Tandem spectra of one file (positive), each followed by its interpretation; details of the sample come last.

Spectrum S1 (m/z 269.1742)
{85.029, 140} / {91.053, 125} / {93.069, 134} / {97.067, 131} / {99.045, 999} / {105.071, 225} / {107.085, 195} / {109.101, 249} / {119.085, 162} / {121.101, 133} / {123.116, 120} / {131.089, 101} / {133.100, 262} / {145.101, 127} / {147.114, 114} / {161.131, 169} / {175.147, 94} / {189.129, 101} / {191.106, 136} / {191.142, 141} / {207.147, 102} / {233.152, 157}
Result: Composition C15H25O4+; not identified further. Eluted at 7.7 min.
Peak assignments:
85.029 = C4H5O2+ (C11H20O2 lost)
91.053 = C7H7+ (C8H18O4 lost)
93.069 = C7H9+ (C8H16O4 lost)
99.045 = C5H7O2+ (C10H18O2 lost)
105.071 = C8H9+ (C7H16O4 lost)
107.085 = C8H11+ (C7H14O4 lost)
109.101 = C8H13+ (C7H12O4 lost)
119.085 = C9H11+ (C6H14O4 lost)
121.101 = C9H13+ (C6H12O4 lost)
123.116 = C9H15+ (C6H10O4 lost)
133.100 = C10H13+ (C5H12O4 lost)
145.101 = C11H13+ (C4H12O4 lost)
191.106 = C12H15O2+ (C3H10O2 lost)

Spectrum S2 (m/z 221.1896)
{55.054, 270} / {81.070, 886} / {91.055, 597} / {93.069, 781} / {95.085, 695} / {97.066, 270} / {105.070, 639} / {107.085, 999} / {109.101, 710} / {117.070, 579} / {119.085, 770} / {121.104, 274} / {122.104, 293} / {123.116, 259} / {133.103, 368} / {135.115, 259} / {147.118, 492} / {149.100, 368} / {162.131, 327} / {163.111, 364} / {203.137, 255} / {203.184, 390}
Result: Composition C15H25O+; not identified further. Eluted at 7.8 min.
Peak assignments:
55.054 = C4H7+ (C11H18O lost)
81.070 = C6H9+ (C9H16O lost)
93.069 = C7H9+ (C8H16O lost)
95.085 = C7H11+ (C8H14O lost)
97.066 = C6H9O+ (C9H16 lost)
105.070 = C8H9+ (C7H16O lost)
107.085 = C8H11+ (C7H14O lost)
109.101 = C8H13+ (C7H12O lost)
117.070 = C9H9+ (C6H16O lost)
119.085 = C9H11+ (C6H14O lost)
123.116 = C9H15+ (C6H10O lost)
163.111 = C11H15O+ (C4H10 lost)

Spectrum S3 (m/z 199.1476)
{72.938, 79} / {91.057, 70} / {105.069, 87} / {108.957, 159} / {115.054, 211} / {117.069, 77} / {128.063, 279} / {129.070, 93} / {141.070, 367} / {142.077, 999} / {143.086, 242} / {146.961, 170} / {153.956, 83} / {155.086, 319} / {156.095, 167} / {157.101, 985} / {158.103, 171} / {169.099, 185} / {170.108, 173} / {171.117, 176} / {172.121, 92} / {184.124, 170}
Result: Composition C15H19+; not identified further. Eluted at 7.9 min.
Peak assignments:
105.069 = C8H9+ (C7H10 lost)
115.054 = C9H7+ (C6H12 lost)
128.063 = C10H8+•
129.070 = C10H9+ (C5H10 lost)
141.070 = C11H9+ (C4H10 lost)
142.077 = C11H10+•
143.086 = C11H11+ (C4H8 lost)
155.086 = C12H11+ (C3H8 lost)
157.101 = C12H13+ (C3H6 lost)
170.108 = C13H14+•
171.117 = C13H15+ (C2H4 lost)
184.124 = C14H16+•

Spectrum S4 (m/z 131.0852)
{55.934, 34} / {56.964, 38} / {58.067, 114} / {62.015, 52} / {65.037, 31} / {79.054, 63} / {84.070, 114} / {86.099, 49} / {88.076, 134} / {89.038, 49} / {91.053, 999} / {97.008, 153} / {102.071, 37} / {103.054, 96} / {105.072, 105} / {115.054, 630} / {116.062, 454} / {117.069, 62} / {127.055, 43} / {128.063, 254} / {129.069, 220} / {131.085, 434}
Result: Composition C10H11+; not identified further. May be an in-source fragment. Eluted at 8.1 min.
Peak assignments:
79.054 = C6H7+ (C4H4 lost)
89.038 = C7H5+ (C3H6 lost)
91.053 = C7H7+ (C3H4 lost)
103.054 = C8H7+ (C2H4 lost)
115.054 = C9H7+ (CH4 lost)
116.062 = C9H8+•
117.069 = C9H9+ (CH2 lost)
131.085 = C10H11+ precursor

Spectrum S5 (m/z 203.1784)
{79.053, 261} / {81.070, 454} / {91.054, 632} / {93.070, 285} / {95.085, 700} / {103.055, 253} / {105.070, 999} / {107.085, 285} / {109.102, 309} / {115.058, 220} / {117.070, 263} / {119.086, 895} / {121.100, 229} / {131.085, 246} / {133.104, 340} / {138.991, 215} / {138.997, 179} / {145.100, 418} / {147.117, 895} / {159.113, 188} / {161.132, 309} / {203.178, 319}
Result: Composition C15H23+; not identified further. Eluted at 8.3 min.
Peak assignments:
79.053 = C6H7+ (C9H16 lost)
81.070 = C6H9+ (C9H14 lost)
91.054 = C7H7+ (C8H16 lost)
93.070 = C7H9+ (C8H14 lost)
95.085 = C7H11+ (C8H12 lost)
103.055 = C8H7+ (C7H16 lost)
105.070 = C8H9+ (C7H14 lost)
107.085 = C8H11+ (C7H12 lost)
109.102 = C8H13+ (C7H10 lost)
117.070 = C9H9+ (C6H14 lost)
119.086 = C9H11+ (C6H12 lost)
131.085 = C10H11+ (C5H12 lost)
147.117 = C11H15+ (C4H8 lost)
161.132 = C12H17+ (C3H6 lost)
203.178 = C15H23+ precursor

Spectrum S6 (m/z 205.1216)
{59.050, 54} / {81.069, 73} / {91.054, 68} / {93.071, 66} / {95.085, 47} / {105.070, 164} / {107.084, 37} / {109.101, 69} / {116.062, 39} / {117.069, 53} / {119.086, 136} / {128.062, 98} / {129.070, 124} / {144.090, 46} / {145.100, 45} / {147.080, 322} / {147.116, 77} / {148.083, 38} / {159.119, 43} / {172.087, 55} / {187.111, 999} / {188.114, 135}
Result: Composition C13H17O2+; not identified further. Eluted at 8.4 min.
Peak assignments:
59.050 = C3H7O+ (C10H10O lost)
91.054 = C7H7+ (C6H10O2 lost)
95.085 = C7H11+ (C6H6O2 lost)
105.070 = C8H9+ (C5H8O2 lost)
109.101 = C8H13+ (C5H4O2 lost)
117.069 = C9H9+ (C4H8O2 lost)
119.086 = C9H11+ (C4H6O2 lost)
129.070 = C10H9+ (C3H8O2 lost)
145.100 = C11H13+ (C2H4O2 lost)
147.080 = C10H11O+ (C3H6O lost)
147.116 = C11H15+ (C2H2O2 lost)
187.111 = C13H15O+ (H2O lost)

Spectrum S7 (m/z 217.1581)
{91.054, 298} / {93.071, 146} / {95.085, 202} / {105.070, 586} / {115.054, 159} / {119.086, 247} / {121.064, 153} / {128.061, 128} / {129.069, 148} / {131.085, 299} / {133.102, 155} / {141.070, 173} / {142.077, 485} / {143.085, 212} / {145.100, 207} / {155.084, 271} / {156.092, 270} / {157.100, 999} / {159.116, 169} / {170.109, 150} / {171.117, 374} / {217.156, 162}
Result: Composition C15H21O+; not identified further. Likely class: Prenol lipids. Eluted at 8.5 min.
Peak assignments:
91.054 = C7H7+ (C8H14O lost)
93.071 = C7H9+ (C8H12O lost)
95.085 = C7H11+ (C8H10O lost)
105.070 = C8H9+ (C7H12O lost)
115.054 = C9H7+ (C6H14O lost)
119.086 = C9H11+ (C6H10O lost)
121.064 = C8H9O+ (C7H12 lost)
128.061 = C10H8+•
129.069 = C10H9+ (C5H12O lost)
131.085 = C10H11+ (C5H10O lost)
142.077 = C11H10+•
143.085 = C11H11+ (C4H10O lost)
155.084 = C12H11+ (C3H10O lost)
156.092 = C12H12+•
157.100 = C12H13+ (C3H8O lost)
159.116 = C12H15+ (C3H6O lost)
170.109 = C13H14+•
171.117 = C13H15+ (C2H6O lost)
217.156 = C15H21O+ precursor

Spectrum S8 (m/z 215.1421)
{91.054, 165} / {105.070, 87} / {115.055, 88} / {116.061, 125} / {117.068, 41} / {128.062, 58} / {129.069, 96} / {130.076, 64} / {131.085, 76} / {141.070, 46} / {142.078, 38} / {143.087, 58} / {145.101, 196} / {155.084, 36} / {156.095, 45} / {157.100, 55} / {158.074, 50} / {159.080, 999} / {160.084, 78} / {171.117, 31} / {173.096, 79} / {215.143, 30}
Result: Composition C15H19O+; not identified further. Eluted at 8.6 min.
Possible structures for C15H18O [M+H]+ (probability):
0.05 Pyrocurzerenone, dihydro-, Cc1cc2occ(C)c2c2c1CCC(C)C2
0.05 Farfugin A, Cc1cc2occ(C)c2c2c1CCCC2C
0.90 not listed
Peak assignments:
91.054 = C7H7+ (C8H12O lost)
105.070 = C8H9+ (C7H10O lost)
116.061 = C9H8+•
129.069 = C10H9+ (C5H10O lost)
131.085 = C10H11+ (C5H8O lost)
141.070 = C11H9+ (C4H10O lost)
145.101 = C11H13+ (C4H6O lost)
157.100 = C12H13+ (C3H6O lost)
159.080 = C11H11O+ (C4H8 lost)
173.096 = C12H13O+ (C3H6 lost)
215.143 = C15H19O+ precursor

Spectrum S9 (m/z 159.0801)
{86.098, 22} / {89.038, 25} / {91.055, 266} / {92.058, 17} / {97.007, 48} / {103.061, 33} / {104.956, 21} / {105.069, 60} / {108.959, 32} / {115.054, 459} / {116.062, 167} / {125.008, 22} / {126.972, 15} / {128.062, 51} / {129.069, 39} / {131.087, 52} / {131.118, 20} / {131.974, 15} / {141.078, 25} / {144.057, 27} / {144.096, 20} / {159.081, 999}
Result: Composition C11H11O+; not identified further. Eluted at 8.6 min.
Peak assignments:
89.038 = C7H5+ (C4H6O lost)
91.055 = C7H7+ (C4H4O lost)
105.069 = C8H9+ (C3H2O lost)
115.054 = C9H7+ (C2H4O lost)
116.062 = C9H8+•
128.062 = C10H8+•
129.069 = C10H9+ (CH2O lost)
159.081 = C11H11O+ precursor

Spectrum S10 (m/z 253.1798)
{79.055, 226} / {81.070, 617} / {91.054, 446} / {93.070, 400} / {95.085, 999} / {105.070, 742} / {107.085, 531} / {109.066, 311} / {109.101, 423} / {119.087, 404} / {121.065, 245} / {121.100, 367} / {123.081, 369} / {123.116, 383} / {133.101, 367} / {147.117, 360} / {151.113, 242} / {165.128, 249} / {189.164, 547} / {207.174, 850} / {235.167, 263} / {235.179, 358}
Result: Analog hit: a known compound | CC1=C(CO)C2(C)CCCC(C)(C)C2C(=O)C1 | [M+H]+ | delta +15.9949 | +O. 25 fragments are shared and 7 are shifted. Likely C15H24O3, observed as [M+H]+. The formula is firmer than the structure. Eluted at 8.7 min.
Peak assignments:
79.055 = C6H7+ (C9H18O3 lost)
81.070 = C6H9+ (C9H16O3 lost)
91.054 = C7H7+ (C8H18O3 lost)
93.070 = C7H9+ (C8H16O3 lost)
95.085 = C7H11+ (C8H14O3 lost)
105.070 = C8H9+ (C7H16O3 lost)
107.085 = C8H11+ (C7H14O3 lost)
109.101 = C8H13+ (C7H12O3 lost)
121.065 = C8H9O+ (C7H16O2 lost)
123.081 = C8H11O+ (C7H14O2 lost)
123.116 = C9H15+ (C6H10O3 lost)
133.101 = C10H13+ (C5H12O3 lost)
147.117 = C11H15+ (C4H10O3 lost)
165.128 = C11H17O+ (C4H8O2 lost)
189.164 = C14H21+ (CH2O2 + H2O lost)
207.174 = C14H23O+ (CH2O2 lost)

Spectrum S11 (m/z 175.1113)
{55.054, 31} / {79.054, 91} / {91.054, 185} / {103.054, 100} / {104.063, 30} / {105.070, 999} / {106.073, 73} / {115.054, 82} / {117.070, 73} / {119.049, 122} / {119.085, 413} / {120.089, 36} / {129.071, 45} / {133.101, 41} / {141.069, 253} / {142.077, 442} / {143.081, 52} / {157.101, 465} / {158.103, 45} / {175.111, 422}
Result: Composition C12H15O+; not identified further. Eluted at 8.8 min.
Peak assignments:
79.054 = C6H7+ (C6H8O lost)
91.054 = C7H7+ (C5H8O lost)
103.054 = C8H7+ (C4H8O lost)
105.070 = C8H9+ (C4H6O lost)
115.054 = C9H7+ (C3H8O lost)
117.070 = C9H9+ (C3H6O lost)
119.049 = C8H7O+ (C4H8 lost)
119.085 = C9H11+ (C3H4O lost)
129.071 = C10H9+ (C2H6O lost)
133.101 = C10H13+ (C2H2O lost)
141.069 = C11H9+ (CH6O lost)
142.077 = C11H10+•
157.101 = C12H13+ (H2O lost)
175.111 = C12H15O+ precursor

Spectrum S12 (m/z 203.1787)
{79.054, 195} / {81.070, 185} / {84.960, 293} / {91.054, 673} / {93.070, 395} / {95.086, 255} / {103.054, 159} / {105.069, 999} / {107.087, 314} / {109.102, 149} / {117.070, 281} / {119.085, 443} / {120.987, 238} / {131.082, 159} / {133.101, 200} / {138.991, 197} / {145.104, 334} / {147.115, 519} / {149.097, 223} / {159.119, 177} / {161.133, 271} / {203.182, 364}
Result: Composition C15H23+; not identified further. Eluted at 9.0 min.
Possible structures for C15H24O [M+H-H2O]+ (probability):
0.30 b-Caryophyllene oxide, C=C1CCC2OC2(C)CCC2C1CC2(C)C
0.70 not listed
Peak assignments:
79.054 = C6H7+ (C9H16 lost)
81.070 = C6H9+ (C9H14 lost)
91.054 = C7H7+ (C8H16 lost)
93.070 = C7H9+ (C8H14 lost)
95.086 = C7H11+ (C8H12 lost)
103.054 = C8H7+ (C7H16 lost)
105.069 = C8H9+ (C7H14 lost)
117.070 = C9H9+ (C6H14 lost)
119.085 = C9H11+ (C6H12 lost)
133.101 = C10H13+ (C5H10 lost)
161.133 = C12H17+ (C3H6 lost)

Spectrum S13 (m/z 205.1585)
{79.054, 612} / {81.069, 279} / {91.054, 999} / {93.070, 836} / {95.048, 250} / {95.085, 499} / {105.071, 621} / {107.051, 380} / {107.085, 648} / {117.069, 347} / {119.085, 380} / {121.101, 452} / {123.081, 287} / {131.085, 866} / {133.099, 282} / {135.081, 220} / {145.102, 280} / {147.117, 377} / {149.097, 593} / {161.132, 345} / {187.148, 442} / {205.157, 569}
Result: Composition C14H21O+; not identified further. Eluted at 9.1 min.
Peak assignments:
79.054 = C6H7+ (C8H14O lost)
81.069 = C6H9+ (C8H12O lost)
91.054 = C7H7+ (C7H14O lost)
93.070 = C7H9+ (C7H12O lost)
95.085 = C7H11+ (C7H10O lost)
105.071 = C8H9+ (C6H12O lost)
107.085 = C8H11+ (C6H10O lost)
117.069 = C9H9+ (C5H12O lost)
119.085 = C9H11+ (C5H10O lost)
121.101 = C9H13+ (C5H8O lost)
131.085 = C10H11+ (C4H10O lost)
135.081 = C9H11O+ (C5H10 lost)
145.102 = C11H13+ (C3H8O lost)
147.117 = C11H15+ (C3H6O lost)
149.097 = C10H13O+ (C4H8 lost)
161.132 = C12H17+ (C2H4O lost)
187.148 = C14H19+ (H2O lost)
205.157 = C14H21O+ precursor

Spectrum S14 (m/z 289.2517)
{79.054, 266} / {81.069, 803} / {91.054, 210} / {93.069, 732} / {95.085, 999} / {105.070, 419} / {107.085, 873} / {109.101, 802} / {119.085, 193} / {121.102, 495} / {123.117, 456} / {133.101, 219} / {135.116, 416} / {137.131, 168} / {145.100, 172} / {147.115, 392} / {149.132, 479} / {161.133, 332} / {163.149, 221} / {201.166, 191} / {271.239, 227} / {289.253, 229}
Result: Composition C20H33O+; not identified further. Eluted at 9.2 min.
Peak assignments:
79.054 = C6H7+
81.069 = C6H9+
91.054 = C7H7+ (C13H26O lost)
93.069 = C7H9+ (C13H24O lost)
95.085 = C7H11+ (C13H22O lost)
105.070 = C8H9+ (C12H24O lost)
107.085 = C8H11+ (C12H22O lost)
109.101 = C8H13+ (C12H20O lost)
119.085 = C9H11+ (C11H22O lost)
121.102 = C9H13+ (C11H20O lost)
123.117 = C9H15+ (C11H18O lost)
133.101 = C10H13+ (C10H20O lost)
135.116 = C10H15+ (C10H18O lost)
145.100 = C11H13+ (C9H20O lost)
149.132 = C11H17+ (C9H16O lost)
161.133 = C12H17+ (C8H16O lost)
289.253 = C20H33O+ precursor

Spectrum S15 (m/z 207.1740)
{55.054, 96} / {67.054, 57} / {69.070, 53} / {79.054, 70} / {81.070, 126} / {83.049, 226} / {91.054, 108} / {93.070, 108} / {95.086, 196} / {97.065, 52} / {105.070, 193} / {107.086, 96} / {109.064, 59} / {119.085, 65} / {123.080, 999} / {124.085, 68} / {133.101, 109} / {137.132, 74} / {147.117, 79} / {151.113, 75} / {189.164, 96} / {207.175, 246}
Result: Composition C14H23O+; not identified further. Eluted at 9.4 min.
Peak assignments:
55.054 = C4H7+ (C10H16O lost)
67.054 = C5H7+ (C9H16O lost)
69.070 = C5H9+ (C9H14O lost)
79.054 = C6H7+ (C8H16O lost)
81.070 = C6H9+ (C8H14O lost)
83.049 = C5H7O+ (C9H16 lost)
91.054 = C7H7+ (C7H16O lost)
93.070 = C7H9+ (C7H14O lost)
95.086 = C7H11+ (C7H12O lost)
97.065 = C6H9O+ (C8H14 lost)
105.070 = C8H9+ (C6H14O lost)
107.086 = C8H11+ (C6H12O lost)
109.064 = C7H9O+ (C7H14 lost)
119.085 = C9H11+ (C5H12O lost)
123.080 = C8H11O+ (C6H12 lost)
133.101 = C10H13+ (C4H10O lost)
137.132 = C10H17+ (C4H6O lost)
147.117 = C11H15+ (C3H8O lost)
151.113 = C10H15O+ (C4H8 lost)
189.164 = C14H21+ (H2O lost)
207.175 = C14H23O+ precursor

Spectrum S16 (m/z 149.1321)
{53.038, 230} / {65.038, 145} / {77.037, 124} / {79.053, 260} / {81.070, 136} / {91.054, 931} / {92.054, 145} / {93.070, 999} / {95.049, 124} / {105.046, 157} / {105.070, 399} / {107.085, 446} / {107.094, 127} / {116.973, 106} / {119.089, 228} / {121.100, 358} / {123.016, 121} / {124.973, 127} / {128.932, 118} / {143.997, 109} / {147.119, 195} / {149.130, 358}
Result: Composition C11H17+; not identified further. May be an in-source fragment. Eluted at 9.6 min.
Peak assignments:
53.038 = C4H5+ (C7H12 lost)
65.038 = C5H5+ (C6H12 lost)
81.070 = C6H9+ (C5H8 lost)
91.054 = C7H7+ (C4H10 lost)
93.070 = C7H9+ (C4H8 lost)
105.070 = C8H9+ (C3H8 lost)
107.085 = C8H11+ (C3H6 lost)

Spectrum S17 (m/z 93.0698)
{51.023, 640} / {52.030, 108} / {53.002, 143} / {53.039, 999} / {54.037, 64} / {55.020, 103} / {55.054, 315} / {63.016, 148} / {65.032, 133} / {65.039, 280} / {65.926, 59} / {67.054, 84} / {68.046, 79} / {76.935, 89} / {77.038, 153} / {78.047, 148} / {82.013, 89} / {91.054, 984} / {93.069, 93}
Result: Composition C7H9+; not identified further. Eluted at 9.8 min.
Peak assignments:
51.023 = C4H3+ (C3H6 lost)
53.039 = C4H5+ (C3H4 lost)
55.054 = C4H7+ (C3H2 lost)
65.039 = C5H5+ (C2H4 lost)
67.054 = C5H7+ (C2H2 lost)
77.038 = C6H5+ (CH4 lost)
78.047 = C6H6+•
93.069 = C7H9+ precursor

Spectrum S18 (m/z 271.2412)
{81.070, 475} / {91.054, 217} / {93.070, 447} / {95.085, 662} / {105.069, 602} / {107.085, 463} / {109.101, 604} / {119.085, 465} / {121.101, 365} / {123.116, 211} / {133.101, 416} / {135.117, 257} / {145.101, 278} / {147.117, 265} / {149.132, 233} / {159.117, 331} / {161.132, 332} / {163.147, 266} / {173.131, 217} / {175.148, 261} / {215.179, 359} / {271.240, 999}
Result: Composition C20H31+; not identified further. Eluted at 9.9 min.
Peak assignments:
81.070 = C6H9+ (C14H22 lost)
91.054 = C7H7+ (C13H24 lost)
93.070 = C7H9+ (C13H22 lost)
95.085 = C7H11+ (C13H20 lost)
105.069 = C8H9+ (C12H22 lost)
107.085 = C8H11+ (C12H20 lost)
109.101 = C8H13+ (C12H18 lost)
119.085 = C9H11+ (C11H20 lost)
121.101 = C9H13+ (C11H18 lost)
123.116 = C9H15+ (C11H16 lost)
133.101 = C10H13+ (C10H18 lost)
135.117 = C10H15+ (C10H16 lost)
145.101 = C11H13+ (C9H18 lost)
147.117 = C11H15+ (C9H16 lost)
149.132 = C11H17+ (C9H14 lost)
159.117 = C12H15+ (C8H16 lost)
161.132 = C12H17+ (C8H14 lost)
173.131 = C13H17+ (C7H14 lost)
175.148 = C13H19+ (C7H12 lost)
215.179 = C16H23+ (C4H8 lost)
271.240 = C20H31+ precursor

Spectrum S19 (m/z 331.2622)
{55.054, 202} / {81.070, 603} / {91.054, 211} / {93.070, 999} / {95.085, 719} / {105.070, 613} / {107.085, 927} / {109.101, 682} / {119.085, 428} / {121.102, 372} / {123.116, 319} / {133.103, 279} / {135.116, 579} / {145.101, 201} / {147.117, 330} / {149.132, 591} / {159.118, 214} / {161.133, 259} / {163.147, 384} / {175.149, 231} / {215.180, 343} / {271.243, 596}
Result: Composition C22H35O2+; not identified further. Eluted at 9.9 min.
Peak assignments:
55.054 = C4H7+
81.070 = C6H9+
91.054 = C7H7+
93.070 = C7H9+
95.085 = C7H11+
105.070 = C8H9+
107.085 = C8H11+
109.101 = C8H13+
119.085 = C9H11+
121.102 = C9H13+
123.116 = C9H15+
135.116 = C10H15+ (C12H20O2 lost)
145.101 = C11H13+ (C11H22O2 lost)
147.117 = C11H15+ (C11H20O2 lost)
149.132 = C11H17+ (C11H18O2 lost)
161.133 = C12H17+ (C10H18O2 lost)
163.147 = C12H19+ (C10H16O2 lost)

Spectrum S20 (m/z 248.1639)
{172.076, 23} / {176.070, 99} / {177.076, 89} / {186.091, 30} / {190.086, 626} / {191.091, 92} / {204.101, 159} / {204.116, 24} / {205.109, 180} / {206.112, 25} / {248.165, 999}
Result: C15H22NO2+; most likely C15H21NO2 as [M+H]+. No structure assigned. Eluted at 10.2 min.
Peak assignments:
176.070 = C10H10NO2+ (C5H12 lost)
186.091 = C12H12NO+ (C3H10O lost)
190.086 = C11H12NO2+ (C4H10 lost)
204.101 = C12H14NO2+ (C3H8 lost)
205.109 = C12H15NO2+•
248.165 = C15H22NO2+ precursor

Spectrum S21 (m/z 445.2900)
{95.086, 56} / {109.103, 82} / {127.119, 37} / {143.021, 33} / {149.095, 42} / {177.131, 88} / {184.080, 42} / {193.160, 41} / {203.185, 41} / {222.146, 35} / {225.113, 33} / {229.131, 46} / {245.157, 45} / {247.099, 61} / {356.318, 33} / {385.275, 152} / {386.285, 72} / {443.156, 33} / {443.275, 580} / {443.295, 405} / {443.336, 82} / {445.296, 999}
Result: Unknown. Eluted at 10.2 min.

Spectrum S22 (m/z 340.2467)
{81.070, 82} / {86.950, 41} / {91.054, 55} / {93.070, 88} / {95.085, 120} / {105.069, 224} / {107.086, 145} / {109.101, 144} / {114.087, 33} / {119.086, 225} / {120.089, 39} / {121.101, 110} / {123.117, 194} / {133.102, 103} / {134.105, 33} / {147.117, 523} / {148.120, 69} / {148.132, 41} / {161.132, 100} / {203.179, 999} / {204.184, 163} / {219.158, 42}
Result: C19H34NO4+; most likely C19H30O4 as [M+NH4]+. No structure assigned. Eluted at 10.2 min.
Peak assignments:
81.070 = C6H9+
91.054 = C7H7+
93.070 = C7H9+
95.085 = C7H11+
105.069 = C8H9+
107.086 = C8H11+
109.101 = C8H13+
119.086 = C9H11+
121.101 = C9H13+
123.117 = C9H15+
147.117 = C11H15+ (C8H19NO4 lost)
161.132 = C12H17+ (C7H17NO4 lost)
203.179 = C15H23+ (C4H11NO4 lost)
219.158 = C11H23O4+ (C8H11N lost)

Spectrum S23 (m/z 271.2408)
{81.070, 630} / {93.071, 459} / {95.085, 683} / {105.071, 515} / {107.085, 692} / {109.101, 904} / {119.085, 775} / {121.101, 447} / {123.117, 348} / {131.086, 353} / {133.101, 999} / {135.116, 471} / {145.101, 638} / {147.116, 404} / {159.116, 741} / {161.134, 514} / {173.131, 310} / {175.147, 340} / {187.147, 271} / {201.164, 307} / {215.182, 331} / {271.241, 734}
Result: Composition C20H31+; not identified further. Eluted at 10.2 min.
Peak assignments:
81.070 = C6H9+ (C14H22 lost)
93.071 = C7H9+ (C13H22 lost)
95.085 = C7H11+ (C13H20 lost)
105.071 = C8H9+ (C12H22 lost)
107.085 = C8H11+ (C12H20 lost)
109.101 = C8H13+ (C12H18 lost)
119.085 = C9H11+ (C11H20 lost)
121.101 = C9H13+ (C11H18 lost)
123.117 = C9H15+ (C11H16 lost)
133.101 = C10H13+ (C10H18 lost)
135.116 = C10H15+ (C10H16 lost)
145.101 = C11H13+ (C9H18 lost)
147.116 = C11H15+ (C9H16 lost)
159.116 = C12H15+ (C8H16 lost)
187.147 = C14H19+ (C6H12 lost)
201.164 = C15H21+ (C5H10 lost)
271.241 = C20H31+ precursor

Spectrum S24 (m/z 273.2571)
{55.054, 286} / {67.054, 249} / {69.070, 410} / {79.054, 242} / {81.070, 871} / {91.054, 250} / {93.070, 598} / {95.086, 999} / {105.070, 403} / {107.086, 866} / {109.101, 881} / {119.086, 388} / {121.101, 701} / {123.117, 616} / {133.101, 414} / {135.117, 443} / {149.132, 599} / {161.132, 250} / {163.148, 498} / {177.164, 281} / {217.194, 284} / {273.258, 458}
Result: Composition C20H33+; not identified further. Eluted at 10.4 min.
Peak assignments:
55.054 = C4H7+
67.054 = C5H7+
69.070 = C5H9+
79.054 = C6H7+ (C14H26 lost)
81.070 = C6H9+ (C14H24 lost)
91.054 = C7H7+ (C13H26 lost)
93.070 = C7H9+ (C13H24 lost)
95.086 = C7H11+ (C13H22 lost)
105.070 = C8H9+ (C12H24 lost)
107.086 = C8H11+ (C12H22 lost)
109.101 = C8H13+ (C12H20 lost)
119.086 = C9H11+ (C11H22 lost)
121.101 = C9H13+ (C11H20 lost)
123.117 = C9H15+ (C11H18 lost)
133.101 = C10H13+ (C10H20 lost)
135.117 = C10H15+ (C10H18 lost)
149.132 = C11H17+ (C9H16 lost)
161.132 = C12H17+ (C8H16 lost)
163.148 = C12H19+ (C8H14 lost)
177.164 = C13H21+ (C7H12 lost)
217.194 = C16H25+ (C4H8 lost)
273.258 = C20H33+ precursor

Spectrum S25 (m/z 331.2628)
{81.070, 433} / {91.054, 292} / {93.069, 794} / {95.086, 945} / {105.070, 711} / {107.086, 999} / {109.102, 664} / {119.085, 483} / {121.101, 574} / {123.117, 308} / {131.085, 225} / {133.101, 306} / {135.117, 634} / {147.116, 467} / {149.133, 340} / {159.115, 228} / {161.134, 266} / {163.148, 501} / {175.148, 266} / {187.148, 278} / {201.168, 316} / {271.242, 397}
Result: Composition C22H35O2+; not identified further. Eluted at 10.4 min.
Peak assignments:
81.070 = C6H9+
91.054 = C7H7+
93.069 = C7H9+
95.086 = C7H11+
105.070 = C8H9+
107.086 = C8H11+
119.085 = C9H11+
121.101 = C9H13+
123.117 = C9H15+
131.085 = C10H11+
133.101 = C10H13+ (C12H22O2 lost)
135.117 = C10H15+ (C12H20O2 lost)
147.116 = C11H15+ (C11H20O2 lost)
149.133 = C11H17+ (C11H18O2 lost)
163.148 = C12H19+ (C10H16O2 lost)
175.148 = C13H19+ (C9H16O2 lost)
187.148 = C14H19+ (C8H16O2 lost)
271.242 = C20H31+ (C2H4O2 lost)

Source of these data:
Organism or sample type: Dictyotales
Mass spectrometer: UHPLC-ESI-MS qTof
Preparation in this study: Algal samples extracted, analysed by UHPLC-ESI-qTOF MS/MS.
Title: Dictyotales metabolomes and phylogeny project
Tags: Dictyotales, Biogeography, Chemotaxonomy, Phylogeny
